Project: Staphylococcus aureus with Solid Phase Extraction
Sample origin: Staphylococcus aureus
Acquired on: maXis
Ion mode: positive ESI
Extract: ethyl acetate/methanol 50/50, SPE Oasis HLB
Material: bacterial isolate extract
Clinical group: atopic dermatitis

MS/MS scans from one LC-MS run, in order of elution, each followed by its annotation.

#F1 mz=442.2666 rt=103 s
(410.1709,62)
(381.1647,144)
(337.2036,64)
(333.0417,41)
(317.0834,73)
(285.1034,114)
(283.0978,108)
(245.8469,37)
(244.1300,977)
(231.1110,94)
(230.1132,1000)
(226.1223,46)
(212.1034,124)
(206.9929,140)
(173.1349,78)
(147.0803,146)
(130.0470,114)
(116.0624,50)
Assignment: Ion C20H36N5O6+, likely [M+H]+ of C20H35N5O6; structure open. Confidence 0.92.
Assigned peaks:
- 337.2036 C13H29N4O6+
- 244.1300 C10H18N3O4+
- 231.1110 C13H15N2O2+
- 230.1132 C9H16N3O4+
- 226.1223 C15H16NO+
- 212.1034 C9H14N3O3+
- 147.0803 C10H11O+

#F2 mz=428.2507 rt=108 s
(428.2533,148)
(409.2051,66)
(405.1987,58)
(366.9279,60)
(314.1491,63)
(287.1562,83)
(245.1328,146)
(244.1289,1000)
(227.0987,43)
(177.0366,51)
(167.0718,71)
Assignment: Ion C19H34N5O6+, likely [M+H]+ of C19H33N5O6; structure open. Likely class: Polypeptides. Confidence 0.94.
Chance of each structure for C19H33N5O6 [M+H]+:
- CCC(C)C(NC(=O)C(C)N)C(=O)N1CCCC1C(=O)NC(CCC(N)=O)C(=O)O (in silico): 14%
- CC(C)CC(NC(=O)C(C)N)C(=O)N1CCCC1C(=O)NC(CCC(N)=O)C(=O)O (in silico): 9%
- other: 77%
Assigned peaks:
- 428.2533 C19H34N5O6+ (precursor)
- 314.1491 C17H20N3O3+
- 287.1562 C13H23N2O5+
- 244.1289 C10H18N3O4+
- 227.0987 C5H15N4O6+

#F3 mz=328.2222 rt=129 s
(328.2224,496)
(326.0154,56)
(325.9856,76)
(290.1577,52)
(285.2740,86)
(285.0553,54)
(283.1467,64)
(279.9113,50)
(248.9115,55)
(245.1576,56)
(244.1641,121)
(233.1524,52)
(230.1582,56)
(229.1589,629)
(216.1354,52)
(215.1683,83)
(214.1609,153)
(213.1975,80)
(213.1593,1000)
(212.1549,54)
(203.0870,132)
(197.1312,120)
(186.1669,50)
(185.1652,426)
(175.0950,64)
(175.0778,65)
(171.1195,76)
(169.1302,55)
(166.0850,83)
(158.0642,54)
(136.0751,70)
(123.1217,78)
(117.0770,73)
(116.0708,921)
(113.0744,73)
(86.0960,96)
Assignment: Ion C16H30N3O4+, likely [M+H]+ of C16H29N3O4; structure open. Likely class: Carboxylic acids and derivatives. Confidence 0.94.
Chance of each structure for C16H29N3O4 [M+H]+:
- Val-Ile-Pro, CCC(C)C(NC(=O)C(N)C(C)C)C(=O)N1CCCC1C(=O)O: 4%
- Val-Leu-Pro, CC(C)CC(NC(=O)C(N)C(C)C)C(=O)N1CCCC1C(=O)O: 4%
- Ile-Val-Pro, CCC(C)C(N)C(=O)NC(C(=O)N1CCCC1C(=O)O)C(C)C: 3%
- other: 89%
Assigned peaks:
- 328.2224 C16H30N3O4+ (precursor)
- 244.1641 C11H22N3O3+ (C5H8O lost)
- 233.1524 C15H21O2+ (CH9N3O2 lost)
- 213.1975 C12H25N2O+
- 213.1593 C11H21N2O2+
- 197.1312 C15H17+
- 185.1652 C10H21N2O+
- 175.0950 C8H15O4+
- 166.0850 C9H12NO2+
- 136.0751 C8H10NO+
- 116.0708 C5H10NO2+
- 86.0960 C5H12N+

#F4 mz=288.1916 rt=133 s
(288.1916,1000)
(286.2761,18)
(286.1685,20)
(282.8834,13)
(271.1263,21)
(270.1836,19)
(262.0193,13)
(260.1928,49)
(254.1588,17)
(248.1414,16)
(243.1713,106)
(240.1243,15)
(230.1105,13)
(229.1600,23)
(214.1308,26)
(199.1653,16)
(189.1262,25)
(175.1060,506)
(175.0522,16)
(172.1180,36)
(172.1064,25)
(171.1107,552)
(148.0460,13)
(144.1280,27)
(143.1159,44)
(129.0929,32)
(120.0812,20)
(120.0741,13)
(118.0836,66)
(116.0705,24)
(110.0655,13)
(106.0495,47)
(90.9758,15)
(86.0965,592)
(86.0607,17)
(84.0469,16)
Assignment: Ion C13H26N3O4+, likely [M+H]+ of C13H25N3O4; structure open. Confidence 0.95.
Chance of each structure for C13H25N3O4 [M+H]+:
- Ile-Gly-Val, CCC(C)C(N)C(=O)NCC(=O)NC(C(=O)O)C(C)C: 5%
- Leu-Gly-Val, CC(C)CC(N)C(=O)NCC(=O)NC(C(=O)O)C(C)C: 5%
- other: 90%
Assigned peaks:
- 288.1916 C13H26N3O4+ (precursor)
- 243.1713 C12H23N2O3+ (CH3NO lost)
- 175.1060 C7H15N2O3+
- 172.1064 C7H14N3O2+
- 171.1107 C8H15N2O2+
- 143.1159 C7H15N2O+
- 116.0705 C5H10NO2+
- 106.0495 C3H8NO3+
- 86.0965 C5H12N+

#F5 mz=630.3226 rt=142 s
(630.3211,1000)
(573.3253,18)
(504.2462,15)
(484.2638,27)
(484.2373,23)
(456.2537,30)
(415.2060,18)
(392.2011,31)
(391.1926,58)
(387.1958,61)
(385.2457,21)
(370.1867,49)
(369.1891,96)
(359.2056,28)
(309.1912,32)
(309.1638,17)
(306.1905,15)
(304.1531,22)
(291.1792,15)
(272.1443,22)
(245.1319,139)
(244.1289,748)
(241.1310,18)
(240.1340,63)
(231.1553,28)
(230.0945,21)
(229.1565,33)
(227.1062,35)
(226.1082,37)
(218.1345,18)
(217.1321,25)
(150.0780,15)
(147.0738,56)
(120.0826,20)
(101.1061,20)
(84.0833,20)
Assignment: Ion C30H44N7O8+, likely [M+H]+ of C30H43N7O8; structure open. Likely class: Polypeptides. Confidence 0.94.
Chance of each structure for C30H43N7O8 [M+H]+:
- NCCCCC(NC(=O)C1CCC(=O)N1)C(=O)NC(Cc1ccccc1)C(=O)N1CCCC1C(=O)NC(CCC(N)=O)C(=O)O (in silico): 23%
- other: 77%
Assigned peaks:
- 630.3211 C30H44N7O8+ (precursor)
- 240.1340 C11H18N3O3+
- 229.1565 C16H21O+
- 227.1062 C15H15O2+

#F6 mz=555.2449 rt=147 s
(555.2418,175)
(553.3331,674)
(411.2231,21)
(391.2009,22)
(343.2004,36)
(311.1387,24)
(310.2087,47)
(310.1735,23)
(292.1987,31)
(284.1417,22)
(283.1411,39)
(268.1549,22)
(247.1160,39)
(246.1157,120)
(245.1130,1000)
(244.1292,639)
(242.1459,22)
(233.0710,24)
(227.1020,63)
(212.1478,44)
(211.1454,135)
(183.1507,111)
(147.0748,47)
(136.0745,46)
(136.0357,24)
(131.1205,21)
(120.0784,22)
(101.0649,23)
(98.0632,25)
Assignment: Ion C28H35N4O8+, likely [M+H]+ of C28H34N4O8; structure open. Likely class: Polypeptides. Confidence 0.96.
Chance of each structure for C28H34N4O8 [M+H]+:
- NC(Cc1ccccc1)C(=O)NC(Cc1ccc(O)cc1)C(=O)N1CCCC1C(=O)NC(CCC(=O)O)C(=O)O (in silico): 21%
- other: 79%
Assigned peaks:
- 555.2418 C28H35N4O8+ (precursor)
- 245.1130 C10H17N2O5+
- 244.1292 C10H18N3O4+
- 227.1020 C10H15N2O4+
- 147.0748 C5H11N2O3+
- 136.0745 C8H10NO+

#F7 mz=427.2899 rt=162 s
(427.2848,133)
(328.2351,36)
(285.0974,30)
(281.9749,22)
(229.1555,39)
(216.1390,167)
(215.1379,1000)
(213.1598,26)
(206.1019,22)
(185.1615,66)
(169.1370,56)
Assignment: Ion C21H39N4O5+, likely [M+H]+ of C21H38N4O5; structure open. Likely class: Polypeptides. Confidence 0.94.
Chance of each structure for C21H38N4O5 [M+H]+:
- CC(C)CC(NC(=O)C(N)C(C)C)C(=O)N1CCCC1C(=O)NC(C(=O)O)C(C)C: 30%
- CCC(C)C(NC(=O)C(N)C(C)C)C(=O)N1CCCC1C(=O)NC(C(=O)O)C(C)C (in silico): 6%
- CC(C)CC(N)C(=O)NC(C(=O)N1CCCC1C(=O)NC(C(=O)O)C(C)C)C(C)C (in silico): 3%
- CCC(C)C(N)C(=O)NC(C(=O)N1CCCC1C(=O)NC(C(=O)O)C(C)C)C(C)C (in silico): 3%
- other: 58%
Assigned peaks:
- 427.2848 C21H39N4O5+ (precursor)
- 215.1379 C10H19N2O3+

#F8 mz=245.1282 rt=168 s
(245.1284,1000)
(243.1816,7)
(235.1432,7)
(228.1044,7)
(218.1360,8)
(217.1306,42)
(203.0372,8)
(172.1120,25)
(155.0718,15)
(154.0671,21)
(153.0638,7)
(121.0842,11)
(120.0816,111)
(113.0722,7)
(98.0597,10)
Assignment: Composition C14H17N2O2+; not identified further. Likely class: Carboxylic acids and derivatives. Confidence 1.00.
Assigned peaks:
- 245.1284 C14H17N2O2+ (precursor)
- 217.1306 C13H17N2O+ (CO lost)
- 172.1120 C12H14N+ (C2H3NO2 lost)
- 153.0638 C7H9N2O2+ (C7H8 lost)
- 120.0816 C8H10N+
- 113.0722 C5H9N2O+
- 98.0597 C5H8NO+

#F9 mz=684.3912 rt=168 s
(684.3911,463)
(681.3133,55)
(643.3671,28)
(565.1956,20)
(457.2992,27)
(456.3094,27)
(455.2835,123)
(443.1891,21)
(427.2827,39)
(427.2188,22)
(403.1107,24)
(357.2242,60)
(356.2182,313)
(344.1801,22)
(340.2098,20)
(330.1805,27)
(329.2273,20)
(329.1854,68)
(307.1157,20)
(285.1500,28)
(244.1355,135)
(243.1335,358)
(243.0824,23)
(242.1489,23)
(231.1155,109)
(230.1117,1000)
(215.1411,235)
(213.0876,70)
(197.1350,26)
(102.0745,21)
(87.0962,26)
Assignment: Ion C31H54N7O10+, likely [M+H]+ of C31H53N7O10; structure open. Likely class: Carboxylic acids and derivatives. Confidence 0.91.
Assigned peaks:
- 684.3911 C31H54N7O10+ (precursor)
- 215.1411 C15H19O+

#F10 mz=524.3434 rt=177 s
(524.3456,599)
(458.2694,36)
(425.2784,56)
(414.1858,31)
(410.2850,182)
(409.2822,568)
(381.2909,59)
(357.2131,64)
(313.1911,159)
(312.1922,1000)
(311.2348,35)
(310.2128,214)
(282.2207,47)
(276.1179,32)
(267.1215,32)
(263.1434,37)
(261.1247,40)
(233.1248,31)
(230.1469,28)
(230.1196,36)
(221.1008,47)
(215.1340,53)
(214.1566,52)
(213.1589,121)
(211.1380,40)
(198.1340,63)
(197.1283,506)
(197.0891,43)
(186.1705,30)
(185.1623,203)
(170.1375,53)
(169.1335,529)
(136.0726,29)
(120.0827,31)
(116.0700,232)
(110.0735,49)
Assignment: Ion C26H46N5O6+, likely [M+H]+ of C26H45N5O6; structure open. Likely class: Polypeptides. Confidence 0.94.
Chance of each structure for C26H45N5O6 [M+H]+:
- CC(C)CC(NC(=O)C(N)C(C)C)C(=O)N1CCCC1C(=O)NC(C(=O)N1CCCC1C(=O)O)C(C)C: 45%
- CCC(C)C(NC(=O)C(N)C(C)C)C(=O)N1CCCC1C(=O)NC(C(=O)N1CCCC1C(=O)O)C(C)C (in silico): 5%
- other: 50%
Assigned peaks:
- 524.3456 C26H46N5O6+ (precursor)
- 357.2131 C16H29N4O5+
- 312.1922 C15H26N3O4+
- 310.2128 C16H28N3O3+
- 282.2207 C20H28N+
- 213.1589 C11H21N2O2+
- 197.1283 C10H17N2O2+
- 169.1335 C9H17N2O+
- 116.0700 C5H10NO2+

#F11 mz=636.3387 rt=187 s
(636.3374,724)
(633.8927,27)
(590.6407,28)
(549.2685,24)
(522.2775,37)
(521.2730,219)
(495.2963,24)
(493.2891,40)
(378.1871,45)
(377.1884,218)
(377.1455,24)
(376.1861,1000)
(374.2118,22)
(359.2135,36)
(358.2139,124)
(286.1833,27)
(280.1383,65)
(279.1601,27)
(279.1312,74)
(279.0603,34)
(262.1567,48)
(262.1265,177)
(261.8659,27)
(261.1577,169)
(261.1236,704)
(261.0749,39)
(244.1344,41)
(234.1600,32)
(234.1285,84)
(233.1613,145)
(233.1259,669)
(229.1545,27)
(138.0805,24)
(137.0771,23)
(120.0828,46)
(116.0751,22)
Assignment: Ion C34H46N5O7+, likely [M+H]+ of C34H45N5O7; structure open. Confidence 0.97.
Chance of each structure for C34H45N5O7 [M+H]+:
- CCC(C)C(NC(=O)C(N)Cc1ccccc1)C(=O)N1CCCC1C(=O)NC(Cc1ccc(O)cc1)C(=O)N1CCCC1C(=O)O (in silico): 12%
- CC(C)CC(NC(=O)C(N)Cc1ccccc1)C(=O)N1CCCC1C(=O)NC(Cc1ccc(O)cc1)C(=O)N1CCCC1C(=O)O (in silico): 3%
- other: 85%
Assigned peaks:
- 636.3374 C34H46N5O7+ (precursor)
- 521.2730 C29H37N4O5+
- 244.1344 C15H18NO2+
- 233.1613 C9H21N4O3+

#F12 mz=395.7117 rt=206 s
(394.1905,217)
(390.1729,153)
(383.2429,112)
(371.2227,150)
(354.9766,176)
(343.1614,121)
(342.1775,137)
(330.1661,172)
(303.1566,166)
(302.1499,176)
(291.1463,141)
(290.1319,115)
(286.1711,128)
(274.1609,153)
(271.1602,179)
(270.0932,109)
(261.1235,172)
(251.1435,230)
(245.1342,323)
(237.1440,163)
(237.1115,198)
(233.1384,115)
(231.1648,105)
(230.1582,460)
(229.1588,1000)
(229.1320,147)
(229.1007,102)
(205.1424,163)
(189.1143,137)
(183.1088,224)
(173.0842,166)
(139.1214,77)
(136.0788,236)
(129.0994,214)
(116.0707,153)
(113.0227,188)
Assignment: Not annotated.

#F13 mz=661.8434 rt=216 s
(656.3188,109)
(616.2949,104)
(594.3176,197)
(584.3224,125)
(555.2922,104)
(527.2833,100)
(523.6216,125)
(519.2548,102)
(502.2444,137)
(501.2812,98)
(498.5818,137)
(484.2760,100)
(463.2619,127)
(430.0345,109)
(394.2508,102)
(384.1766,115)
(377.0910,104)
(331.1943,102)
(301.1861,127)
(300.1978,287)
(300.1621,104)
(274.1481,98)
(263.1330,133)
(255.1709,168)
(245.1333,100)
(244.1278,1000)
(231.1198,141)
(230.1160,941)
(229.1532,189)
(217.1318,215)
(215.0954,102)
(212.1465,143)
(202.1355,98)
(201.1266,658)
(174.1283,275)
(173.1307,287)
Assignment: Unassigned.

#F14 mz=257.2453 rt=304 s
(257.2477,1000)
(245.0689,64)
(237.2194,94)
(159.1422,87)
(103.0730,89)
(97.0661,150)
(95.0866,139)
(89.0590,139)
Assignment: Ion C16H33O2+, likely [M+H]+ of C16H32O2; structure open. Likely class: Fatty Acyls. Confidence 0.96.
Chance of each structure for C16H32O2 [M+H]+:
- Ethyl myristate, CCCCCCCCCCCCCC(=O)OCC: 30%
- Palmitic acid, CCCCCCCCCCCCCCCC(=O)O: 7%
- Methyl pentadecanoate, CCCCCCCCCCCCCCC(=O)OC: 5%
- other: 58%
Assigned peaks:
- 257.2477 C16H33O2+ (precursor)
- 97.0661 C6H9O+
- 95.0866 C7H11+

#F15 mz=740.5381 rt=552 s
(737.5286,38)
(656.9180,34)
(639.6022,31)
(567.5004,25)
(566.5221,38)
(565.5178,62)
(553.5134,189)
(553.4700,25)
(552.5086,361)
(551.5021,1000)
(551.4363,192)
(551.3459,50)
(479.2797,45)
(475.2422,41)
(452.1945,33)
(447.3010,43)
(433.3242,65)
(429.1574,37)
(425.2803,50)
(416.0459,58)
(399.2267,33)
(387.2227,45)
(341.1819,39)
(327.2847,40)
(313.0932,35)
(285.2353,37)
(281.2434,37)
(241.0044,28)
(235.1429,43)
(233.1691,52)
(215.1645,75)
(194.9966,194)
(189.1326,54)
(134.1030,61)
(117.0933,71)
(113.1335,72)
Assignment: Fragments are those of a phosphatidylglycerol (or its isomer BMP). Mass fits PG 32:0, C38H75O10P, as [M+NH4]+.
Assigned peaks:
- 565.5178 C36H69O4+
- 551.5021 C35H67O4+
- 327.2847 C20H39O3+
- 235.1429 C11H24O3P+
- 215.1645 C12H23O3+
- 113.1335 C8H17+

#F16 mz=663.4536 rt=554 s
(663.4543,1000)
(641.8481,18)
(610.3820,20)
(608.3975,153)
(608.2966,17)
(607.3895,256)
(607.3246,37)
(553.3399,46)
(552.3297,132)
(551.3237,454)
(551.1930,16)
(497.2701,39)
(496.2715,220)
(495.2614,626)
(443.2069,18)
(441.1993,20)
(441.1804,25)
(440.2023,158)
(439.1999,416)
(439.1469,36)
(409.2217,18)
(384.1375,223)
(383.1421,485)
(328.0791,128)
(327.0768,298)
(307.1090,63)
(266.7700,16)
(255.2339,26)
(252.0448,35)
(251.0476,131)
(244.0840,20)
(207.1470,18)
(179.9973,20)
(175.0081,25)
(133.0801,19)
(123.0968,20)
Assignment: Composition C42H64O4P+; not identified further. Confidence 0.95.
Assigned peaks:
- 663.4543 C42H64O4P+ (precursor)
- 607.3895 C38H56O4P+ (C4H8 lost)
- 553.3399 C34H50O4P+
- 551.3237 C34H48O4P+
- 495.2614 C30H40O4P+
- 439.1999 C26H32O4P+
- 383.1421 C22H24O4P+
